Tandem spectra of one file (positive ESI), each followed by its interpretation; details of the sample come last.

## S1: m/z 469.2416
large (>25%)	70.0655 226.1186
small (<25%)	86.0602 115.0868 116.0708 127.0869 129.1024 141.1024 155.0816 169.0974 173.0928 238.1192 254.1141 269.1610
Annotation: Likely formula C20H32N6O7 ([M+H]+, ion C20H33N6O7+). Class: Polypeptides. Elutes at 37 s.
Peaks:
  m/z 70.0655 C4H8N+
  m/z 86.0602 C4H8NO+
  m/z 115.0868 C5H11N2O+
  m/z 116.0708 C5H10NO2+
  m/z 127.0869 C6H11N2O+
  m/z 129.1024 C6H13N2O+
  m/z 141.1024 C7H13N2O+
  m/z 155.0816 C7H11N2O2+
  m/z 169.0974 C8H13N2O2+
  m/z 173.0928 C7H13N2O3+
  m/z 226.1186 C10H16N3O3+
  m/z 238.1192 C11H16N3O3+
  m/z 254.1141 C11H16N3O4+

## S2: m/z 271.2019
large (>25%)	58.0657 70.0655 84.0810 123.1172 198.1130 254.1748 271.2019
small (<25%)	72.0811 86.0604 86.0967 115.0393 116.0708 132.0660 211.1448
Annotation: Likely formula C14H26N2O3 ([M+H]+, ion C14H27N2O3+). Elutes at 46 s.
Candidates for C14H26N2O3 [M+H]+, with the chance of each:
  COC(=O)CCC(=O)NC1CC(C)(C)NC(C)(C)C1, p=0.19
  CC1(C)CC(NC(=O)CCCC(=O)O)CC(C)(C)N1, p=0.13
  other, p=0.68
Peaks:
  m/z 58.0657 C3H8N+
  m/z 70.0655 C4H8N+
  m/z 72.0811 C4H10N+ (C10H17NO3 lost)
  m/z 84.0810 C5H10N+ (C9H17NO3 lost)
  m/z 86.0604 C4H8NO+ (C10H19NO2 lost)
  m/z 86.0967 C5H12N+ (C9H15NO3 lost)
  m/z 115.0393 C5H7O3+ (C9H20N2 lost)
  m/z 116.0708 C5H10NO2+ (C9H17NO lost)
  m/z 123.1172 C9H15+ (C5H12N2O3 lost)
  m/z 132.0660 C5H10NO3+ (C9H17N lost)
  m/z 198.1130 C10H16NO3+ (C4H11N lost)
  m/z 211.1448 C11H19N2O2+ (C3H8O lost)
  m/z 254.1748 C14H24NO3+ (NH3 lost)
  m/z 271.2019 C14H27N2O3+ (precursor)

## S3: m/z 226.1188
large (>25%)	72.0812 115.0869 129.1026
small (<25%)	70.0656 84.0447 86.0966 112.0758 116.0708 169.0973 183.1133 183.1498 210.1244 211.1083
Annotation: Ion formula C10H16N3O3+; adduct and structure open. This ion alone may not settle the call. Elutes at 44 s.
Peaks:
  m/z 70.0656 C4H8N+ (C6H8N2O3 lost)
  m/z 72.0812 C4H10N+ (C6H6N2O3 lost)
  m/z 86.0966 C5H12N+ (C5H4N2O3 lost)
  m/z 112.0758 C6H10NO+ (C4H6N2O2 lost)
  m/z 115.0869 C5H11N2O+ (C5H5NO2 lost)
  m/z 116.0708 C5H10NO2+ (C5H6N2O lost)
  m/z 129.1026 C6H13N2O+ (C4H3NO2 lost)
  m/z 183.1133 C9H15N2O2+ (HNCO lost)

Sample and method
Organism: Homo sapiens
Mass spectrometer: Q Exactive
Preparation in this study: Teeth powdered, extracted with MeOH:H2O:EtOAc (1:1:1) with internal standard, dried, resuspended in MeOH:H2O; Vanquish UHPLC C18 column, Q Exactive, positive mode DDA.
Material: tooth crown (enamel and dentin)
Method: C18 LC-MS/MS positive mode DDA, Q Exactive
Treatment: peroxymonosulfate bleaching
Data set: phase 3 300 human teeth samples
